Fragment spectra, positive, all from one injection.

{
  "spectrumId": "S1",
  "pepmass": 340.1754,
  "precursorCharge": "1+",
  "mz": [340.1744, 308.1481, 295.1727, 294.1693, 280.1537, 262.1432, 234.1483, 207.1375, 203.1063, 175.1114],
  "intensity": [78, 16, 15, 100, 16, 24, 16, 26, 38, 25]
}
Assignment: Ion C17H26NO6+, likely [M+H]+ of C17H25NO6; structure open. Class: Carboxylic acids and derivatives. tR 4.5 min.
Peaks:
340.1744: precursor
308.1481: C16H22NO5+ (loss of CH4O)
294.1693: C16H24NO4+ (loss of CH2O2)
280.1537: C15H22NO4+ (loss of C2H4O2)
262.1432: C15H20NO3+ (loss of C2H6O3)
234.1483: C14H20NO2+ (loss of C3H6O4)
207.1375: C13H19O2+ (loss of C4H7NO4)
203.1063: C13H15O2+ (loss of C4H11NO4)
175.1114: C12H15O+ (loss of C5H11NO5)

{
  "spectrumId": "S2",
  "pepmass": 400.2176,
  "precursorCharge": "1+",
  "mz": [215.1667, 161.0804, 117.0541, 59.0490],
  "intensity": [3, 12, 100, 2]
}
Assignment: Ion C16H34NO10+, likely [M+NH4]+ of C16H30O10; structure open. Class: Carboxylic acids and derivatives. tR 4.5 min.
Ranked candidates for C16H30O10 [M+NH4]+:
COC(=O)COCCOCCOCCOCCOCCOCC(=O)OC: 0.47
O=C(O)CCOCCOCCOCCOCCOCCOCCC(=O)O: 0.04
something else: 0.49
Peaks:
161.0804: C7H13O4+
117.0541: C5H9O3+

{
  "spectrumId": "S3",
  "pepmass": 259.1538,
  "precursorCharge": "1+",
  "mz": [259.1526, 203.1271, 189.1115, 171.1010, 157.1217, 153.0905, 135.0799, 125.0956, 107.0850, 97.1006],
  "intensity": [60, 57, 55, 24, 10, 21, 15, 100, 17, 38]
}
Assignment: Ion C13H23O5+, likely [M+H]+ of C13H22O5; structure open. tR 5.6 min.
Peaks:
259.1526: precursor
203.1271: C10H19O4+ (loss of C3H4O)
189.1115: C9H17O4+ (loss of C4H6O)
171.1010: C9H15O3+ (loss of C4H8O2)
157.1217: C9H17O2+ (loss of C4H6O3)
153.0905: C9H13O2+ (loss of C4H10O3)
135.0799: C9H11O+ (loss of C4H12O4)
125.0956: C8H13O+ (loss of C5H10O4)
107.0850: C8H11+ (loss of C5H12O5)
97.1006: C7H13+ (loss of C6H10O5)

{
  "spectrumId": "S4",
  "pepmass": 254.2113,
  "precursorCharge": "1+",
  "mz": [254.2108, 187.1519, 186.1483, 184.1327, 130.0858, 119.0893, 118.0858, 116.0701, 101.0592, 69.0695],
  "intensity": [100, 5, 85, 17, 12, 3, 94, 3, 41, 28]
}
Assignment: The ion is C15H28NO2+. tR 4.9 min.
Peaks:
254.2108: precursor
186.1483: C10H20NO2+ (loss of C5H8)
184.1327: C10H18NO2+ (loss of C5H10)
130.0858: C6H12NO2+ (loss of C9H16)
118.0858: C5H12NO2+ (loss of C10H16)
101.0592: C5H9O2+ (loss of C10H19N)
69.0695: C5H9+ (loss of C10H19NO2)

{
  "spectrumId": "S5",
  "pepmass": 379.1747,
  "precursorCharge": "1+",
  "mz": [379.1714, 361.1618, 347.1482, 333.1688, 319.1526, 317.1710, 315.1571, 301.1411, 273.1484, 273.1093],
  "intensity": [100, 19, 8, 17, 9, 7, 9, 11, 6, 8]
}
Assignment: Ion C20H27O7+, likely [M+H]+ of C20H26O7; structure open. tR 5.9 min.
Peaks:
379.1714: precursor
361.1618: C20H25O6+ (loss of H2O)
347.1482: C19H23O6+ (loss of CH4O)
333.1688: C19H25O5+ (loss of CH2O2)
319.1526: C18H23O5+ (loss of C2H4O2)
315.1571: C19H23O4+ (loss of CH2O2 + H2O)
301.1411: C18H21O4+ (loss of C2H6O3)
273.1484: C17H21O3+ (loss of C3H6O4)

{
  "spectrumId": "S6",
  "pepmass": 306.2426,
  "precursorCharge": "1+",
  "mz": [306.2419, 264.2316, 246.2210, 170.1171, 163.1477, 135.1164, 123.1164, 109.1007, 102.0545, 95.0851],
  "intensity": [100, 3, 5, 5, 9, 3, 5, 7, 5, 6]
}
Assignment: The ion is C19H32NO2+. tR 5.5 min.
Peaks:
306.2419: precursor
264.2316: C17H30NO+ (loss of C2H2O)
246.2210: C17H28N+ (loss of C2H4O2)
170.1171: C9H16NO2+ (loss of C10H16)
163.1477: C12H19+ (loss of C7H13NO2)
135.1164: C10H15+ (loss of C9H17NO2)
123.1164: C9H15+ (loss of C10H17NO2)
109.1007: C8H13+ (loss of C11H19NO2)
102.0545: C4H8NO2+
95.0851: C7H11+

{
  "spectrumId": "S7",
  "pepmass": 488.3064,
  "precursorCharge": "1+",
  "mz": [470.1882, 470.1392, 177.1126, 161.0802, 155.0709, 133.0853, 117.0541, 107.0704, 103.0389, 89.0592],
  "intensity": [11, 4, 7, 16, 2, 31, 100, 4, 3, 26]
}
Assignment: Ion C21H46NO11+, likely [M+NH4]+ of C21H42O11; structure open. tR 4.1 min.
Ranked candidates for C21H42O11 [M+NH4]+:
CCOCCOCCOCCOCCOCCOCCOCCOCCOCC(=O)OC: 0.40
CCOC(=O)CCOCCOCCOCCOCCOCCOCCOCCOCCO: 0.25
something else: 0.35
Peaks:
161.0802: C7H13O4+
133.0853: C6H13O3+
117.0541: C5H9O3+
107.0704: C4H11O3+
89.0592: C4H9O2+

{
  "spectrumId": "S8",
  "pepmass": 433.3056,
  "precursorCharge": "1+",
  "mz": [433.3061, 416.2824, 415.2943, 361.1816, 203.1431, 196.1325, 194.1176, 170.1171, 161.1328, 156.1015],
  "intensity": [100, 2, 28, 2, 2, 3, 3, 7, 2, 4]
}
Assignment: The ion is C25H41N2O4+. tR 5.0 min.
Peaks:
433.3061: precursor
415.2943: C25H39N2O3+ (loss of H2O)
203.1431: C14H19O+
196.1325: C11H18NO2+
194.1176: C11H16NO2+
170.1171: C9H16NO2+
161.1328: C12H17+
156.1015: C8H14NO2+

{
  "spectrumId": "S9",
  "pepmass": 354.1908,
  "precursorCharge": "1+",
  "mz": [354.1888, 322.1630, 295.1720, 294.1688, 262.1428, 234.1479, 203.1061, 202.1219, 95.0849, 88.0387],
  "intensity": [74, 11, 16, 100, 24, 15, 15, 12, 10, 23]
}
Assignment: Ion C18H28NO6+, likely [M+H]+ of C18H27NO6; structure open. tR 4.9 min.
Ranked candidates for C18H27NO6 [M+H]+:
COC(=O)CC1C(C(C)=CC=CC(C)C(=O)OC)CNC1C(=O)OC (in silico): 0.14
something else: 0.86
Peaks:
354.1888: precursor
322.1630: C17H24NO5+ (loss of CH4O)
294.1688: C16H24NO4+ (loss of C2H4O2)
262.1428: C15H20NO3+ (loss of C3H8O3)
234.1479: C14H20NO2+ (loss of C4H8O4)
203.1061: C13H15O2+ (loss of C5H13NO4)
202.1219: C13H16NO+ (loss of C5H12O5)
95.0849: C7H11+
88.0387: C3H6NO2+

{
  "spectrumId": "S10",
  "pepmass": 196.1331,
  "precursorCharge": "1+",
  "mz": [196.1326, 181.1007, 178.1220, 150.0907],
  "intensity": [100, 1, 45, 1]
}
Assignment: The ion is C11H18NO2+. tR 5.3 min.
Peaks:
196.1326: precursor
178.1220: C11H16NO+ (loss of H2O)

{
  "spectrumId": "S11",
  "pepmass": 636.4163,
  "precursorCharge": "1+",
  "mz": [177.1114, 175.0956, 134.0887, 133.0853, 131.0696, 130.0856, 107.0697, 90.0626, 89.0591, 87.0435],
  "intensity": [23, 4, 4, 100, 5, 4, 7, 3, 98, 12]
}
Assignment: Ion C28H62NO14+, likely [M+NH4]+ of C28H58O14; structure open. Class: Organooxygen compounds. tR 4.2 min.
Ranked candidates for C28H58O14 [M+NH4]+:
CCOCCOCCOCCOCCOCCOCCOCCOCCOCCOCCOCCOCCOCCO: 0.19
OCCOCCOCCOCCOCCOCCOCCCCOCCOCCOCCOCCOCCOCCO (in silico): 0.13
something else: 0.68
Peaks:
177.1114: C8H17O4+
175.0956: C8H15O4+
133.0853: C6H13O3+
131.0696: C6H11O3+
107.0697: C4H11O3+
89.0591: C4H9O2+
87.0435: C4H7O2+

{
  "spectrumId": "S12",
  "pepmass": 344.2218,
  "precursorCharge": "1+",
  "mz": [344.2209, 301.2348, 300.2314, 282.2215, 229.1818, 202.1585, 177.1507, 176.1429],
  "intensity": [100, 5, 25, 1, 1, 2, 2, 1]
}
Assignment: The ion is C21H30NO3+. Class: Pyridines and derivatives. tR 4.4 min.
Ranked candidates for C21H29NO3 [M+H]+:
CCc1cc(CCC2(C3CCCC3)CC(=O)CC(=O)O2)cc(CC)n1: 0.30
something else: 0.70
Peaks:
344.2209: precursor
300.2314: C20H30NO+ (loss of CO2)
202.1585: C14H20N+ (loss of C7H10O3)

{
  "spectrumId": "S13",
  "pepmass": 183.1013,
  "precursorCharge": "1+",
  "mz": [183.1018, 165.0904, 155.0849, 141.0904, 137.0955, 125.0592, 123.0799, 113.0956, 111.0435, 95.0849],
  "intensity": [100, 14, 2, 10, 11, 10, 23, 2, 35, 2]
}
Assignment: The ion is C10H15O3+. tR 4.0 min.
Peaks:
183.1018: precursor
165.0904: C10H13O2+ (loss of H2O)
141.0904: C8H13O2+ (loss of C2H2O)
137.0955: C9H13O+ (loss of CH2O2)
125.0592: C7H9O2+ (loss of C3H6O)
123.0799: C8H11O+ (loss of C2H4O2)
113.0956: C7H13O+ (loss of C3H2O2)
111.0435: C6H7O2+ (loss of C4H8O)
95.0849: C7H11+ (loss of C3H4O3)

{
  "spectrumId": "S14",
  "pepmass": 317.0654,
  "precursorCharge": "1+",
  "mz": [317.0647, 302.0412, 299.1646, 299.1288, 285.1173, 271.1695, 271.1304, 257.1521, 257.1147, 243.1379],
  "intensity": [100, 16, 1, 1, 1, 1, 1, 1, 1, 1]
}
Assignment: The ion is C16H13O7+. tR 5.6 min.
Peaks:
317.0647: precursor
302.0412: C15H10O7+•

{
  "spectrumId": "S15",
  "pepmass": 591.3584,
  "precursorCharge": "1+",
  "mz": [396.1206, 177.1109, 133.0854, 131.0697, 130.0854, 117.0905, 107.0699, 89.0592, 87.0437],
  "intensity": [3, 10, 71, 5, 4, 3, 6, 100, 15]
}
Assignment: Formula C26H54O14, ion [M+H]+. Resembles HO-PEG13-OH (OCCOCCOCCOCCOCCOCCOCCOCCOCCOCCOCCOCCOCCO) but not peak for peak; possibly an isomer. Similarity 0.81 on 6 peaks. tR 4.2 min.
Peaks:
177.1109: C8H17O4+
133.0854: C6H13O3+
131.0697: C6H11O3+
117.0905: C6H13O2+
89.0592: C4H9O2+
87.0437: C4H7O2+

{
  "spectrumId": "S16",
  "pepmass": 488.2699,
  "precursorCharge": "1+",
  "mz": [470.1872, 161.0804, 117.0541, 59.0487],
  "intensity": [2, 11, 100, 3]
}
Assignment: Ion C20H42NO12+, likely [M+NH4]+ of C20H38O12; structure open. tR 4.9 min.
Ranked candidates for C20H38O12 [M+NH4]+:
COC(=O)COCCOCCOCCOCCOCCOCCOCCOCC(=O)OC: 0.46
O=C(O)CCOCCOCCOCCOCCOCCOCCOCCOCCC(=O)O: 0.08
something else: 0.46
Peaks:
161.0804: C7H13O4+
117.0541: C5H9O3+

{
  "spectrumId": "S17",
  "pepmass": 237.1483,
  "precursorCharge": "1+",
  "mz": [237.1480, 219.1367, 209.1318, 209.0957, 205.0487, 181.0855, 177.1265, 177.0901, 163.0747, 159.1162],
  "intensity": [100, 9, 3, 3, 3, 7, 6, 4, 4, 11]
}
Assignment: The ion is C14H21O3+. tR 5.8 min.
Peaks:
237.1480: precursor
219.1367: C14H19O2+ (loss of H2O)
181.0855: C10H13O3+ (loss of C4H8)
177.1265: C12H17O+ (loss of C2H4O2)
177.0901: C11H13O2+ (loss of C3H8O)
163.0747: C10H11O2+ (loss of C4H10O)
159.1162: C12H15+ (loss of C2H6O3)

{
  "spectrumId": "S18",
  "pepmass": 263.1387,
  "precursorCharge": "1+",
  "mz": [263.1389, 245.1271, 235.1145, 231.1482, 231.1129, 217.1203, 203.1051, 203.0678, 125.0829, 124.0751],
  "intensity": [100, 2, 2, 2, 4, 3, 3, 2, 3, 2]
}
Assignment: Ion formula probably C14H19N2O3+. Another ion of the same compound would help confirm this. tR 4.1 min.
Peaks:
263.1389: precursor
245.1271: C14H17N2O2+ (loss of H2O)
231.1129: C13H15N2O2+ (loss of CH4O)
203.1051: C13H15O2+ (loss of CH4N2O)
124.0751: C7H10NO+ (loss of C7H9NO2)

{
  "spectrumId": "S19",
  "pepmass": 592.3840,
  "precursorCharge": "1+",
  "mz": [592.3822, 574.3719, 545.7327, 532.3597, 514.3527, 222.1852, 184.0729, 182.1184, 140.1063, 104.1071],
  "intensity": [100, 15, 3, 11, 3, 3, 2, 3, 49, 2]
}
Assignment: Ion formula probably C33H54NO8+. tR 6.0 min.
Peaks:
592.3822: precursor
574.3719: C33H52NO7+ (loss of H2O)
532.3597: C31H50NO6+ (loss of C2H4O2)
514.3527: C31H48NO5+ (loss of C2H6O3)
222.1852: C14H24NO+
140.1063: C8H14NO+

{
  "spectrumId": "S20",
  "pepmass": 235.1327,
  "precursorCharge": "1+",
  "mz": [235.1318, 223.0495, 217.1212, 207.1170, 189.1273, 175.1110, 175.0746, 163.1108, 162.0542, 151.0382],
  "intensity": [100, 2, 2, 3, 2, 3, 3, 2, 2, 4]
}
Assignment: The ion is C14H19O3+. tR 4.9 min.
Peaks:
235.1318: precursor
217.1212: C14H17O2+ (loss of H2O)
189.1273: C13H17O+ (loss of CH2O2)
175.1110: C12H15O+ (loss of C2H4O2)
175.0746: C11H11O2+ (loss of C3H8O)
163.1108: C11H15O+ (loss of C3H4O2)
151.0382: C8H7O3+ (loss of C6H12)

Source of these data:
Source given for the study: environmental samples
Acquired on: LTQ Orbitrap Elite
Material: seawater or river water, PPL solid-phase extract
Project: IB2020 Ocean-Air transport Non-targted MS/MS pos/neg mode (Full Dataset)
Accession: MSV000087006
